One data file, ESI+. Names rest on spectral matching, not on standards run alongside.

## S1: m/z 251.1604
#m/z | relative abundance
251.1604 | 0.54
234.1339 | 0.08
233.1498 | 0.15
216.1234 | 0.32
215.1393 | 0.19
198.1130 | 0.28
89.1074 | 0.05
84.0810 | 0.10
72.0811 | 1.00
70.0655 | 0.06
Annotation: C10H23N2O5+; most likely C10H22N2O5 as [M+H]+. No structure assigned. Estimated probability 1.00. tR 13 s.
Peak formulas, by exact mass: 251.1604 precursor; 234.1339 C10H20NO5+; 233.1498 C10H21N2O4+; 216.1234 C10H18NO4+; 215.1393 C10H19N2O3+; 198.1130 C10H16NO3+; 89.1074 C4H13N2+; 84.0810 C5H10N+; 72.0811 C4H10N+; 70.0655 C4H8N+
Candidates for C10H22N2O5 [M+H]+, with the chance of each: 5% NCCCCNCC(=O)C(O)C(O)C(O)CO (in silico); 4% NCCCCNC1C(O)OC(CO)C(O)C1O (in silico); 4% NCCCCNCC1(O)OC(CO)C(O)C1O (in silico); 3% NCCCCNC(C=O)C(O)C(O)C(O)CO (in silico); 84% something else

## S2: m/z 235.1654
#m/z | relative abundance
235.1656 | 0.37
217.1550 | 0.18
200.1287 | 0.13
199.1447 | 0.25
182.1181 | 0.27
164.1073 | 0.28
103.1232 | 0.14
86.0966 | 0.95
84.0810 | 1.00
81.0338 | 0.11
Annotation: C10H23N2O4+; most likely C10H22N2O4 as [M+H]+. No structure assigned. Likely class: Organooxygen compounds. Estimated probability 0.97. tR 13 s.
Peak formulas, by exact mass: 235.1656 precursor; 217.1550 C10H21N2O3+; 200.1287 C10H18NO3+; 199.1447 C10H19N2O2+; 182.1181 C10H16NO2+; 164.1073 C10H14NO+; 103.1232 C5H15N2+; 86.0966 C5H12N+; 84.0810 C5H10N+; 81.0338 C5H5O+
Candidates for C10H22N2O4 [M+H]+, with the chance of each: 39% 1-(5-aminopentylamino)-3,4,5-trihydroxypentan-2-one, NCCCCCNCC(=O)C(O)C(O)CO; 3% NCCCCCNCC1OC(O)C(O)C1O (in silico); 58% something else

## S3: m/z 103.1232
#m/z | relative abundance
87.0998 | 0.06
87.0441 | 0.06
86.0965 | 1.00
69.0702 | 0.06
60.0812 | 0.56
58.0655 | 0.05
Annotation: Ion formula C5H15N2+; adduct and structure open. Likely class: Organonitrogen compounds. Possibly formed in the source. Estimated probability 1.00. tR 14 s.
Peak formulas, by exact mass: 86.0965 C5H12N+; 60.0812 C3H10N+; 58.0655 C3H8N+

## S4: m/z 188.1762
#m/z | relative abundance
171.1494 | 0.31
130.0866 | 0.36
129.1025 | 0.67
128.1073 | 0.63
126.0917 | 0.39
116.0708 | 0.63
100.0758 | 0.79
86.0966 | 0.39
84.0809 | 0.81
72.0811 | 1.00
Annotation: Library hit: N1-Acetylspermidine; C9H21N3O; [M+H]+; C(C)(=O)NCCCNCCCCN. Stereochemistry is not determined. tR 15 s.
Peak formulas, by exact mass: 171.1494 C9H19N2O+; 129.1025 C6H13N2O+; 100.0758 C5H10NO+; 86.0966 C5H12N+; 84.0809 C5H10N+; 72.0811 C4H10N+

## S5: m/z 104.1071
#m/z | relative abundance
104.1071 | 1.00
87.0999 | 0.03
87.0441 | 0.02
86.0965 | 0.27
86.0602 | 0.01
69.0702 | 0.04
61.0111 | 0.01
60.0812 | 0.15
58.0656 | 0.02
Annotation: Ion formula C5H14NO+; adduct and structure open. Estimated probability 1.00. tR 16 s.
Peak formulas, by exact mass: 104.1071 precursor; 86.0965 C5H12N+; 69.0702 C5H9+; 60.0812 C3H10N+; 58.0656 C3H8N+

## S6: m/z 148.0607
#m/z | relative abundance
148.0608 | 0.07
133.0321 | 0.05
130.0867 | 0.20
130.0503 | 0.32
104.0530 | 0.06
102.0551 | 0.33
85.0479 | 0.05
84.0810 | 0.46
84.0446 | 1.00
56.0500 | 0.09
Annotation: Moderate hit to glutamic acid, NC(CCC(=O)O)C(=O)O; C5H9NO4 as [M+H]+. The formula is firmer than the structure. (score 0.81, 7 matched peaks). tR 16 s.
Peak formulas, by exact mass: 148.0608 precursor; 130.0503 C5H8NO3+; 102.0551 C4H8NO2+; 84.0446 C4H6NO+; 56.0500 C3H6N+

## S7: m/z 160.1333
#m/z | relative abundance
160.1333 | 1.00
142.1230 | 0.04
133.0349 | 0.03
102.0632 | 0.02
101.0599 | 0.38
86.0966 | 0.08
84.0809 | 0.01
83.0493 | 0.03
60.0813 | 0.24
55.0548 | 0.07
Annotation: Ion formula C8H18NO2+; adduct and structure open. Estimated probability 1.00. tR 17 s.
Peak formulas, by exact mass: 160.1333 precursor; 142.1230 C8H16NO+; 101.0599 C5H9O2+; 86.0966 C5H12N+; 83.0493 C5H7O+; 60.0813 C3H10N+; 55.0548 C4H7+

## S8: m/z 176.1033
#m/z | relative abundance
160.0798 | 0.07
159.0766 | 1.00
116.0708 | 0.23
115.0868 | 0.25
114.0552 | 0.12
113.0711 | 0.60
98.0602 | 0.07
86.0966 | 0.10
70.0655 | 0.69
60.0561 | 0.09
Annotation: Tentative: Citrulline (C6H13N3O3, [M+H]+), NC(=O)NCCCC(N)C(=O)O, or a close isomer. tR 17 s.
Peak formulas, by exact mass: 159.0766 C6H11N2O3+; 116.0708 C5H10NO2+; 115.0868 C5H11N2O+; 114.0552 C5H8NO2+; 113.0711 C5H9N2O+; 70.0655 C4H8N+

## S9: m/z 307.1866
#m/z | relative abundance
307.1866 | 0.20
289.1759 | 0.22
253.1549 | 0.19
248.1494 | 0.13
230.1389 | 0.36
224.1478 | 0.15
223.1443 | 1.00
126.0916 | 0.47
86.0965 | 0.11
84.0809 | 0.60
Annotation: C13H27N2O6+; most likely C13H26N2O6 as [M+H]+. No structure assigned. Likely class: Organooxygen compounds. Estimated probability 0.97. tR 18 s.
Peak formulas, by exact mass: 307.1866 precursor; 289.1759 C13H25N2O5+; 253.1549 C13H21N2O3+; 248.1494 C11H22NO5+; 230.1389 C11H20NO4+; 223.1443 C12H19N2O2+; 126.0916 C7H12NO+; 86.0965 C5H12N+; 84.0809 C5H10N+
Candidates for C13H26N2O6 [M+H]+, with the chance of each: 18% CC(=O)NCCCCCNCC(=O)C(O)C(O)C(O)CO (in silico); 3% CC(=O)NCCCCCNCC1(O)OC(CO)C(O)C1O (in silico); 79% something else

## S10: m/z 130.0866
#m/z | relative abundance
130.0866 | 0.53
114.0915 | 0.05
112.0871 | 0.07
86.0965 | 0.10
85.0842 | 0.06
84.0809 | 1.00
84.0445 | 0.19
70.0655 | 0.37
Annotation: C6H12NO2+; most likely C6H11NO2 as [M+H]+. No structure assigned. Likely class: Carboxylic acids and derivatives. Estimated probability 0.91. tR 18 s.
Peak formulas, by exact mass: 130.0866 precursor; 86.0965 C5H12N+; 84.0809 C5H10N+; 84.0445 C4H6NO+; 70.0655 C4H8N+
Candidates for C6H11NO2 [M+H]+, with the chance of each: 19% Pipecolic acid, O=C(O)C1CCCCN1; 5% N-Methyl-L-proline, CN1CCCC1C(=O)O; 3% cycloleucine, NC1(C(=O)O)CCCC1; 73% something else

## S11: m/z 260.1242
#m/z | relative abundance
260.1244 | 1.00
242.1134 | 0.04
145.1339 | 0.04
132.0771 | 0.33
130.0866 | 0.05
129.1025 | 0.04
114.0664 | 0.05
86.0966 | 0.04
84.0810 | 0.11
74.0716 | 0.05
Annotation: C10H18N3O5+; most likely C10H17N3O5 as [M+H]+. No structure assigned. Likely class: Carboxylic acids and derivatives. Estimated probability 0.79. tR 18 s.
Peak formulas, by exact mass: 260.1244 precursor; 242.1134 C10H16N3O4+; 145.1339 C7H17N2O+; 132.0771 C4H10N3O2+; 130.0866 C6H12NO2+; 129.1025 C6H13N2O+; 114.0664 C4H8N3O+; 86.0966 C5H12N+; 84.0810 C5H10N+
Candidates for C10H17N3O5 [M+H]+, with the chance of each: 19% CN(CC(=O)OC(=O)CCCCC(=O)O)C(=N)N; 81% something else

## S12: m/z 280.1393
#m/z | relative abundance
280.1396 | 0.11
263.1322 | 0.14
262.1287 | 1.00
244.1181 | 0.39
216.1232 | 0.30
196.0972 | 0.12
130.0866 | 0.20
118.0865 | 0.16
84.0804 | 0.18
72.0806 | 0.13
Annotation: C11H22NO7+; most likely C11H21NO7 as [M+H]+. No structure assigned. Likely class: Carboxylic acids and derivatives. Estimated probability 0.99. tR 18 s.
Peak formulas, by exact mass: 280.1396 precursor; 262.1287 C11H20NO6+; 244.1181 C11H18NO5+; 216.1232 C10H18NO4+; 196.0972 C10H14NO3+; 130.0866 C6H12NO2+; 118.0865 C5H12NO2+; 84.0804 C5H10N+; 72.0806 C4H10N+
Candidates for C11H21NO7 [M+H]+, with the chance of each: 16% N-(1-Deoxy-1-fructosyl)valine, CC(C)C(NCC1(O)OC(CO)C(O)C1O)C(=O)O; 8% CC(C)C(NCC(=O)C(O)C(O)C(O)CO)C(=O)O; 7% N-(1-deoxy-fructopyranos-1-yl)-valine betaine, CC(C)C(NCC1(O)OCC(O)C(O)C1O)C(=O)O; 69% something else

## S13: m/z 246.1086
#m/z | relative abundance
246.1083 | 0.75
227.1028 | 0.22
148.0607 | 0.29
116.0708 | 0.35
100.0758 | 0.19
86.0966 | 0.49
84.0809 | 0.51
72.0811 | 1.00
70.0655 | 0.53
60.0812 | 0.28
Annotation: Ion formula C9H16N3O5+; adduct and structure open. Estimated probability 0.96. tR 19 s.
Peak formulas, by exact mass: 246.1083 precursor; 148.0607 C5H10NO4+; 116.0708 C5H10NO2+; 100.0758 C5H10NO+; 86.0966 C5H12N+; 84.0809 C5H10N+; 72.0811 C4H10N+; 70.0655 C4H8N+; 60.0812 C3H10N+

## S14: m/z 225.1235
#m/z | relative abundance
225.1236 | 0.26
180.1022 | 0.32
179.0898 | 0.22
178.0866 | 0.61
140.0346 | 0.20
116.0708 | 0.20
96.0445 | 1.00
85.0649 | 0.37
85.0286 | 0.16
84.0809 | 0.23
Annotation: Ion formula C11H17N2O3+; adduct and structure open. Estimated probability 0.99. tR 19 s.
Peak formulas, by exact mass: 225.1236 precursor; 180.1022 C10H14NO2+; 178.0866 C10H12NO2+; 140.0346 C6H6NO3+; 116.0708 C5H10NO2+; 96.0445 C5H6NO+; 85.0649 C5H9O+; 85.0286 C4H5O2+; 84.0809 C5H10N+

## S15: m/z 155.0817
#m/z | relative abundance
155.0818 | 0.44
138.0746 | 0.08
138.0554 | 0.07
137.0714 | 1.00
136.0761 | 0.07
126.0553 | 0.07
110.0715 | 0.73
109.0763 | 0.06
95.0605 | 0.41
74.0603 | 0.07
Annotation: C7H11N2O2+; most likely C7H10N2O2 as [M+H]+. No structure assigned. Estimated probability 0.95. tR 20 s.
Peak formulas, by exact mass: 155.0818 precursor; 138.0554 C7H8NO2+; 137.0714 C7H9N2O+; 126.0553 C6H8NO2+; 109.0763 C6H9N2+; 95.0605 C5H7N2+; 74.0603 C3H8NO+
Candidates for C7H10N2O2 [M+H]+, with the chance of each: 13% 3-(1-methylimidazol-4-yl)propanoic acid, Cn1cnc(CCC(=O)O)c1; 87% something else

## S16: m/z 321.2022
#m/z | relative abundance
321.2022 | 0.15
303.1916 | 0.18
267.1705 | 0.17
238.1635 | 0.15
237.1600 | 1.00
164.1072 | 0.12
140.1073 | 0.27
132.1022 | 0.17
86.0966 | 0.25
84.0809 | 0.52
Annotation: C14H29N2O6+; most likely C14H28N2O6 as [M+H]+. No structure assigned. Estimated probability 0.97. tR 21 s.
Peak formulas, by exact mass: 321.2022 precursor; 303.1916 C14H27N2O5+; 267.1705 C14H23N2O3+; 237.1600 C13H21N2O2+; 164.1072 C10H14NO+; 140.1073 C8H14NO+; 132.1022 C6H14NO2+; 86.0966 C5H12N+; 84.0809 C5H10N+
Candidates for C14H28N2O6 [M+H]+, with the chance of each: 20% CCC(=O)NCCCCCNCC(=O)C(O)C(O)C(O)CO (in silico); 80% something else

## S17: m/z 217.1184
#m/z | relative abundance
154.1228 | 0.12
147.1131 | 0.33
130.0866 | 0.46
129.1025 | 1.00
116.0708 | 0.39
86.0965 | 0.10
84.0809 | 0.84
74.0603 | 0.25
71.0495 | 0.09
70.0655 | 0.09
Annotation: C9H17N2O4+; most likely C9H16N2O4 as [M+H]+. No structure assigned. Likely class: Carboxylic acids and derivatives. Estimated probability 0.98. tR 21 s.
Peak formulas, by exact mass: 147.1131 C6H15N2O2+; 130.0866 C6H12NO2+; 129.1025 C6H13N2O+; 116.0708 C5H10NO2+; 86.0965 C5H12N+; 84.0809 C5H10N+; 74.0603 C3H8NO+; 71.0495 C4H7O+; 70.0655 C4H8N+

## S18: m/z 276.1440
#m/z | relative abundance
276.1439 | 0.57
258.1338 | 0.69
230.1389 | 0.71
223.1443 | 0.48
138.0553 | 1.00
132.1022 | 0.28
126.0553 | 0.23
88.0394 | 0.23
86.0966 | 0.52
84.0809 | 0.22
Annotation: Ion formula C12H22NO6+; adduct and structure open. Estimated probability 1.00. tR 22 s.
Peak formulas, by exact mass: 276.1439 precursor; 258.1338 C12H20NO5+; 230.1389 C11H20NO4+; 138.0553 C7H8NO2+; 132.1022 C6H14NO2+; 126.0553 C6H8NO2+; 88.0394 C3H6NO2+; 86.0966 C5H12N+; 84.0809 C5H10N+
Candidates for C12H23NO7 [M+H-H2O]+, with the chance of each: 24% CC(C)CC(NC(C=O)C(O)C(O)C(O)CO)C(=O)O; 6% CC(C)CC(NCC(=O)C(O)C(O)C(O)CO)C(=O)O; 70% something else

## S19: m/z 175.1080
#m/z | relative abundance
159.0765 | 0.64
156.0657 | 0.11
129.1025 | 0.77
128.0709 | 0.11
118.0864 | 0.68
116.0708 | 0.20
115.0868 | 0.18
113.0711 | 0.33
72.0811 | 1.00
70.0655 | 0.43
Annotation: C7H14N2O3, [M+H]+: Gly-Val or an isomer (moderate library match). CC(C)C(NC(=O)CN)C(=O)O. Compound class: Organic acids and derivatives > Carboxylic acids and derivatives. tR 22 s.
Peak formulas, by exact mass: 159.0765 C6H11N2O3+; 129.1025 C6H13N2O+; 128.0709 C6H10NO2+; 118.0864 C5H12NO2+; 116.0708 C5H10NO2+; 115.0868 C5H11N2O+; 113.0711 C5H9N2O+; 72.0811 C4H10N+; 70.0655 C4H8N+

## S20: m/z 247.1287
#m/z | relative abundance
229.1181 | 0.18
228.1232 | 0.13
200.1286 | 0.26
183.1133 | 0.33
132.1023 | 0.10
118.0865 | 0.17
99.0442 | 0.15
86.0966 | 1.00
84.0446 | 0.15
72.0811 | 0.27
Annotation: C10H19N2O5+; most likely C10H18N2O5 as [M+H]+. No structure assigned. Likely class: Carboxylic acids and derivatives. Estimated probability 0.97. tR 22 s.
Peak formulas, by exact mass: 229.1181 C10H17N2O4+; 183.1133 C9H15N2O2+; 132.1023 C6H14NO2+; 118.0865 C5H12NO2+; 99.0442 C5H7O2+; 86.0966 C5H12N+; 84.0446 C4H6NO+; 72.0811 C4H10N+
Candidates for C10H18N2O5 [M+H]+, with the chance of each: 49% H-glu-val-oh, CC(C)C(NC(=O)C(N)CCC(=O)O)C(=O)O; 9% gamma-glutamylvaline, CC(C)C(NC(=O)CCC(N)C(=O)O)C(=O)O; 42% something else

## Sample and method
Organism: Homo sapiens
Mass spectrometer: Q Exactive
Study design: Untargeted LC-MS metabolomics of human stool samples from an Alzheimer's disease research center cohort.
Material: stool
Study: U19 Stanford ADRC Samples
